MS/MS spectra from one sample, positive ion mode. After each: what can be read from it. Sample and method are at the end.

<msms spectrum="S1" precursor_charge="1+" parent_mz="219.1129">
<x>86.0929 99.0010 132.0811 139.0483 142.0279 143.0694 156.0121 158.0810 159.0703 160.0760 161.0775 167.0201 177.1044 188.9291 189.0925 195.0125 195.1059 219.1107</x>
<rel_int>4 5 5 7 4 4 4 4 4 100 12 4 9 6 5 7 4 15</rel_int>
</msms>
Ion C12H15N2O2+, likely [M+H]+ of C12H14N2O2; structure open. (p = 0.90). Observed at 2.2 min.
Annotated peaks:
- 219.1107 C12H15N2O2+ (precursor)
- 160.0760 C10H10NO+
- 132.0811 C9H10N+
Possible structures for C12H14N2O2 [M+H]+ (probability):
- N-Acetylserotonin, CC(=O)NCCc1c[nH]c2ccc(O)cc12, p=0.26
- not listed, p=0.74

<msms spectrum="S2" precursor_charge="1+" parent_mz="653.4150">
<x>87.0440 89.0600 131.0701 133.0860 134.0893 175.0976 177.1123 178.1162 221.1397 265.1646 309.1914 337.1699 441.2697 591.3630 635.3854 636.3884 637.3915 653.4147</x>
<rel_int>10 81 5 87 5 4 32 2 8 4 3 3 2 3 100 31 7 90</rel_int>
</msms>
Formula only (level 4): ion C33H62N2NaO7S+; adduct uncertain. Observed at 3.1 min.
Annotated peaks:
- 653.4147 C33H62N2NaO7S+ (precursor)
- 265.1646 C12H25O6+
- 131.0701 C6H11O3+
- 87.0440 C4H7O2+

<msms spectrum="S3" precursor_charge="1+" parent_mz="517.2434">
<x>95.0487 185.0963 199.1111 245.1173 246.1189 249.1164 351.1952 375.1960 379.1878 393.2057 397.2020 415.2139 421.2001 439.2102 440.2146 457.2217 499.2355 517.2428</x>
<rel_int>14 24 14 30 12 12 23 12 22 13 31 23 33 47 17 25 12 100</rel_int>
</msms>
Ion C28H37O9+, likely [M+H]+ of C28H36O9; structure open. (p = 0.94). Observed at 4.3 min.
Annotated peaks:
- 517.2428 C28H37O9+ (precursor)
- 457.2217 C26H33O7+
- 439.2102 C26H31O6+
- 421.2001 C26H29O5+
- 397.2020 C24H29O5+
- 393.2057 C25H29O4+
- 375.1960 C25H27O3+
- 351.1952 C23H27O3+
- 245.1173 C15H17O3+
- 199.1111 C14H15O+
- 185.0963 C13H13O+
- 95.0487 C6H7O+

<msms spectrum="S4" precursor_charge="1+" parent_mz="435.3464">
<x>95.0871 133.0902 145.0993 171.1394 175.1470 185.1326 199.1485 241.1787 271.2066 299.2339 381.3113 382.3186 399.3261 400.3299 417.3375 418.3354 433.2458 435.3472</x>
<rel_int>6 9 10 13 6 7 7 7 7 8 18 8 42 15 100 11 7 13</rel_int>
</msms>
Ion formula C27H47O4+; adduct and structure open. (p = 0.98). Observed at 5.1 min.
Annotated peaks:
- 435.3472 C27H47O4+ (precursor)
- 417.3375 C27H45O3+
- 399.3261 C27H43O2+
- 199.1485 C15H19+
- 185.1326 C14H17+

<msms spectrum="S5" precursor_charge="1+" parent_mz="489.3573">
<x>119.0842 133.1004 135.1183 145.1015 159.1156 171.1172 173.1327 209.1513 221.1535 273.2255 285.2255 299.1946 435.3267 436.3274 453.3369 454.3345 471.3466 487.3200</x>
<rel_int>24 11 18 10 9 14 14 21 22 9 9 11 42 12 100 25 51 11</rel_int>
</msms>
Ion formula C30H49O5+; adduct and structure open. (p = 0.99). Observed at 5.2 min.
Annotated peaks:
- 471.3466 C30H47O4+
- 453.3369 C30H45O3+
- 435.3267 C30H43O2+
- 221.1535 C14H21O2+
- 173.1327 C13H17+
- 171.1172 C13H15+
- 145.1015 C11H13+
- 133.1004 C10H13+
Possible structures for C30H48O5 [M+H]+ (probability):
- CC1CC2OC3(OC2C(C)(C)O)C1C1(C)CCC24CC25CCC(O)C(C)(C)C5CCC4C1(C)C3O, p=0.15
- not listed, p=0.85

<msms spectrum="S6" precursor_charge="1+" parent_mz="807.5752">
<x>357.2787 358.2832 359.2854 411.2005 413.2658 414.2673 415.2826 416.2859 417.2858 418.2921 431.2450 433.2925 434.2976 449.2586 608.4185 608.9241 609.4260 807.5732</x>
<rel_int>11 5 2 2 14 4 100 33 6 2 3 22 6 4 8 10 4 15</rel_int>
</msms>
Ion formula C48H80NaO8+; adduct and structure open. Likely class: Steroids and steroid derivatives. (p = 1.00). Observed at 5.4 min.
Annotated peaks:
- 807.5732 C48H80NaO8+ (precursor)
- 433.2925 C24H42NaO5+
- 417.2858 C22H41O7+
- 415.2826 C24H40NaO4+
- 413.2658 C24H38NaO4+
- 357.2787 C24H37O2+

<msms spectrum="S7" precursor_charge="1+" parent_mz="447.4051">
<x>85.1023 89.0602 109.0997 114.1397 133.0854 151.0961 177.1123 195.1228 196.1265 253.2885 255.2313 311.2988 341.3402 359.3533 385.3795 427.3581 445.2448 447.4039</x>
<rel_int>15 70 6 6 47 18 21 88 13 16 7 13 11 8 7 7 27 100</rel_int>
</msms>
Ion C26H55O5+, likely [M+H]+ of C26H54O5; structure open. (p = 0.91). Observed at 8.5 min.
Annotated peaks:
- 447.4039 C26H55O5+ (precursor)
- 359.3533 C22H47O3+
- 341.3402 C22H45O2+
- 253.2885 C18H37+
- 195.1228 C8H19O5+
- 151.0961 C6H15O4+
Possible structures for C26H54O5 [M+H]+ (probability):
- 2-[2-[2-(2-octadecoxyethoxy)ethoxy]ethoxy]ethanol, CCCCCCCCCCCCCCCCCCOCCOCCOCCOCCO, p=0.49
- not listed, p=0.51

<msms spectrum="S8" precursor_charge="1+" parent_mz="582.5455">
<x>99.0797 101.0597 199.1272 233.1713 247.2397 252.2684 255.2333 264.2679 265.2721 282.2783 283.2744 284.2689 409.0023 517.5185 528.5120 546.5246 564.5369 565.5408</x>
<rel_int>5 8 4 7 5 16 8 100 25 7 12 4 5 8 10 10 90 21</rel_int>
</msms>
Ion C36H72NO4+, likely [M+H]+ of C36H71NO4; structure open. (p = 0.95). Observed at 8.8 min.
Annotated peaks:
- 564.5369 C36H70NO3+
- 546.5246 C36H68NO2+
- 282.2783 C18H36NO+
- 264.2679 C18H34N+
- 252.2684 C17H34N+
- 101.0597 C5H9O2+
- 99.0797 C6H11O+

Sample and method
Sample origin: Homo sapiens
Mass spectrometer: maXis
Study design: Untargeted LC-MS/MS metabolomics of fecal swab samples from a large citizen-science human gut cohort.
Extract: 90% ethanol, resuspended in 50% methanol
Material: feces
Clinical group: unhealthy (not otherwise specified)
Study: AmericanGut3K dataset
MassIVE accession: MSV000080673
